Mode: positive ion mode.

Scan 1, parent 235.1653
DOMINANT [>60%]	84.0809 [C5H10N+]	86.0965 [C5H12N+]
MAJOR [25-60%]	199.1445 [C10H19N2O2+]	235.1653 [precursor]	164.1072 [C10H14NO+]
MINOR [5-25%]	182.1180 [C10H16NO2+]	217.1548 [C10H21N2O3+]	200.1286 [C10H18NO3+]	103.1230 [C5H15N2+]	122.9247	72.0810 [C4H10N+]	81.0336 [C5H5O+]	218.1388 [C10H20NO4+]	130.0865 [C6H12NO2+]	181.1335 [C10H17N2O+]	90.9767	85.0842	70.0654 [C4H8N+]
TRACE [<5%]	212.9365	98.0965 [C6H12N+]	158.1178 [C8H16NO2+]	87.0999
ID: The ion is C10H23N2O4+. Elutes at 0.2 min.

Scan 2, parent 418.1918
DOMINANT [>60%]	143.0705 [C7H11O3+]	97.0285 [C5H5O2+]
MAJOR [25-60%]	85.0285 [C4H5O2+]
MINOR [5-25%]	203.0918 [C9H15O5+]	127.0392 [C6H7O3+]	185.0812 [C9H13O4+]	144.0738	117.0547	145.0497 [C6H9O4+]
TRACE [<5%]	127.0756 [C7H11O2+]	59.0496	173.0811 [C8H13O4+]	103.0390 [C4H7O3+]	98.0318	99.0441 [C5H7O2+]	81.0336 [C5H5O+]	221.1020 [C9H17O6+]	69.0338 [C4H5O+]	109.0286 [C6H5O2+]	113.0599 [C6H9O2+]	155.0343 [C7H7O4+]	87.0442 [C4H7O2+]
ID: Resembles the [M+NH4]+ spectrum of Palatinose (OCC1OC(OCC2OC(O)(CO)C(O)C2O)C(O)C(O)C1O, m/z 360.1500); the precursor differs by +C3H6O. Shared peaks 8, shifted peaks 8. Ion C15H32NO12+, neutral C15H28O12. The scaffold is a hypothesis. Elutes at 0.3 min.

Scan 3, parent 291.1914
DOMINANT [>60%]	237.1597 [C13H21N2O2+]
MINOR [5-25%]	164.1071 [C10H14NO+]	238.1632	86.0965 [C5H12N+]	291.1916 [precursor]	142.1229 [C8H16NO+]	84.0809 [C5H10N+]	159.1492 [C8H19N2O+]
TRACE [<5%]	268.8907	81.0336	159.0278	70.0654	86.0601	181.1337	129.1026	255.1699	250.8803	273.1808	165.1105	96.0443	72.0810
ID: Ion formula probably C13H27N2O5+. Elutes at 0.4 min.
Possible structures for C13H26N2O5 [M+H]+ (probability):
- CCC(=O)NCCCCCNCC(=O)C(O)C(O)CO (in silico), p=0.13
- not listed, p=0.87

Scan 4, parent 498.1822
DOMINANT [>60%]	157.0496 [C7H9O4+]
MINOR [5-25%]	125.0236 [C6H5O3+]	85.0285 [C4H5O2+]	158.0530	145.0497 [C6H9O4+]	127.0391 [C6H7O3+]	97.0284 [C5H5O2+]
TRACE [<5%]	331.0998	341.3753	223.0594	469.2254	150.1689	69.0022	64.0681
ID: Ion C19H32NO14+, likely [M+NH4]+ of C19H28O14; structure open. Elutes at 0.4 min.
Possible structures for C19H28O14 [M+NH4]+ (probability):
- COc1cc(OC2OC(COC3OC(CO)C(O)C(O)C3O)C(O)C(O)C2O)cc(O)c1O (in silico), p=0.09
- COc1c(O)cc(OC2OC(COC3OC(CO)C(O)C(O)C3O)C(O)C(O)C2O)cc1O (in silico), p=0.04
- not listed, p=0.87

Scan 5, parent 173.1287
DOMINANT [>60%]	114.0915 [C6H12NO+]	86.0965 [C5H12N+]
MAJOR [25-60%]	131.1182 [C6H15N2O+]
MINOR [5-25%]	156.1384	72.0810 [C4H10N+]	128.9510	173.1286 [precursor]	100.1121 [C6H14N+]	139.0757	97.0649 [C6H9O+]	150.0143	115.0755 [C6H11O2+]	111.0805 [C7H11O+]	115.0948	149.9616	105.9348	100.0757 [C5H10NO+]	103.1230 [C5H15N2+]	146.9616	149.9404	123.9458	71.0495 [C4H7O+]
ID: The ion is C8H17N2O2+. May be an in-source fragment. Elutes at 0.5 min.

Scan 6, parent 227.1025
DOMINANT [>60%]	116.0708 [C5H10NO2+]
MAJOR [25-60%]	84.0445 [C4H6NO+]	70.0654 [C4H8N+ pyrrolinium (proline/pyrrolidine immonium)]	227.1024 [precursor]
MINOR [5-25%]	181.0973 [C9H13N2O2+]	209.0924 [C10H13N2O3+]
TRACE [<5%]	90.9767	117.0743	84.0809 [C5H10N+]	85.0479	210.0961	181.0499	71.0689	86.0966 [C5H12N+]	163.9406	128.9511	163.0965	186.9578
ID: [M+H]+ of PyroGlu-Pro (C10H14N2O4); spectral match. O=C1CCC(C(=O)N2CCCC2C(=O)O)N1. Elutes at 0.6 min.

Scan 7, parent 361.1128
DOMINANT [>60%]	181.0497 [C9H9O4+]
MAJOR [25-60%]	167.0705 [C9H11O3+]	165.0911 [C10H13O2+]
MINOR [5-25%]	182.0533	72.0811	87.0442 [C4H7O2+]	118.0865	90.9765	123.0443 [C7H7O2+]	86.0964	199.0606 [C9H11O5+]
TRACE [<5%]	129.1025	132.1360	117.0504	129.8662	200.0181	239.8186	266.3228	238.1379	133.0645	358.3278	74.8881
ID: Ion C15H21O10+, likely [M+H]+ of C15H20O10; structure open. Elutes at 2.2 min.
Possible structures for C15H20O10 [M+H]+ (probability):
- COc1cc(C(=O)OCC2OC(O)C(O)C(O)C2O)cc(OC)c1O, p=0.29
- not listed, p=0.71

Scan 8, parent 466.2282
DOMINANT [>60%]	213.1122 [C11H17O4+]	167.0703 [C9H11O3+]
MAJOR [25-60%]	163.0753 [C10H11O2+]	287.1490 [C14H23O6+]	195.1020 [C11H15O3+]
MINOR [5-25%]	107.0492 [C7H7O+]	214.1157	211.0966 [C11H15O4+]	288.1522	168.0735	135.0806 [C9H11O+]	196.1049
TRACE [<5%]	164.0791	193.0864 [C11H13O3+]	182.8738	262.2149	439.9249	395.9293	72.0810	212.8053	453.7915	254.1755
ID: Ion C20H36NO11+, likely [M+NH4]+ of C20H32O11; structure open. Elutes at 2.4 min.
Possible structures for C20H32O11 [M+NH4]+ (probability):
- COc1cc(CCCO)cc(OC)c1OC(CO)COC1OC(CO)C(O)C(O)C1O (in silico), p=0.14
- COc1cc(OC(CO)COC2OC(CO)C(O)C(O)C2O)c(OC)cc1CCCO, p=0.06
- not listed, p=0.80

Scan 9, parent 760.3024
DOMINANT [>60%]	205.0862 [C12H13O3+]
MAJOR [25-60%]	173.0600 [C11H9O2+]	265.1069 [C14H17O5+]	217.0860 [C13H13O3+]
MINOR [5-25%]	235.0962 [C13H15O4+]	167.0703 [C9H11O3+]	206.0895	145.0651	190.0627	266.1105
TRACE [<5%]	401.1594 [C22H25O7+]	85.0284	247.0967 [C14H15O4+]	203.0710 [C12H11O3+]	383.1501 [C22H23O6+]	81.0337	187.0757	218.0896	107.0491	174.0631	351.1225 [C21H19O5+]	159.0806
ID: Eleutheroside E, C34H46O18, [M+NH4]+, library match (level 2). SMILES COc1cc(C2OCC3C(c4cc(OC)c(OC5OC(CO)C(O)C(O)C5O)c(OC)c4)OCC23)cc(OC)c1OC1OC(CO)C(O)C(O)C1O Regioisomers cannot be ruled out by MS2. Elutes at 2.6 min.

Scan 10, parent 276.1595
DOMINANT [>60%]	276.1596 [precursor]
MAJOR [25-60%]	58.0657 [C3H8N+]	99.0440 [C5H7O2+]
MINOR [5-25%]	116.1072 [C6H14NO+]	125.0963 [C8H13O+]	86.0965 [C5H12N+]	98.0964 [C6H12N+]	173.0600 [C11H9O2+]	72.0811 [C4H10N+]	59.0496 [C3H7O+]	199.0760 [C13H11O2+]	107.0855 [C8H11+]	97.0646 [C6H9O+]	115.0757 [C6H11O2+]	109.1013 [C8H13+]	91.8883	74.0602 [C3H8NO+]	181.0863 [C10H13O3+]	241.1425	83.0493 [C5H7O+]	199.0973	119.0857 [C9H11+]
ID: Ion C16H22NO3+, likely [M+H]+ of C16H21NO3; structure open. Elutes at 2.8 min.
Possible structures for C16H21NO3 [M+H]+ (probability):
- 4-Hydroxypropranolol, CC(C)NCC(O)COc1ccc(O)c2ccccc12, p=0.49
- 5-[2-hydroxy-3-(propan-2-ylamino)propoxy]naphthalen-1-ol, CC(C)NCC(O)COc1cccc2c(O)cccc12, p=0.05
- 7-Hydroxy Propranolol, CC(C)NCC(O)COc1cccc2ccc(O)cc12, p=0.04
- not listed, p=0.42

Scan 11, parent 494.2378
DOMINANT [>60%]	297.1486 [C19H21O3+]	279.1380
MINOR [5-25%]	298.1520	237.0908 [C16H13O2+]	280.1415	99.0805 [C6H11O+]	251.1065 [C17H15O2+]	223.0756 [C15H11O2+]	211.0756 [C14H11O2+]	261.1272 [C19H17O+]	199.0755 [C13H11O2+]
TRACE [<5%]	91.8896	85.0286	252.1105	91.8872	197.0602	226.0945	264.3164	305.9727	433.1046	240.2959	384.3754
ID: Ion C25H36NO9+, likely [M+NH4]+ of C25H32O9; structure open. Elutes at 3.2 min.

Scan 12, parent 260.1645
DOMINANT [>60%]	260.1645 [precursor]
MAJOR [25-60%]	116.1071 [C6H14NO+]
MINOR [5-25%]	183.0808 [C13H11O+]	74.0603 [C3H8NO+]	98.0964 [C6H12N+]	72.0810 [C4H10N+]	227.1277	58.0656 [C3H8N+]	157.0648 [C11H9O+]	56.0500 [C3H6N+]	191.1069 [C12H15O2+]	155.0856 [C12H11+]
TRACE [<5%]	86.0965 [C5H12N+]	181.1225 [C11H17O2+]	163.1117 [C11H15O+]	209.1174	111.0442 [C6H7O2+]	218.1176 [C13H16NO2+]	184.0841	117.1104	165.0700 [C13H9+]	109.1013 [C8H13+]
ID: Ion C16H22NO2+, likely [M+H]+ of C16H21NO2; structure open. Elutes at 3.3 min.

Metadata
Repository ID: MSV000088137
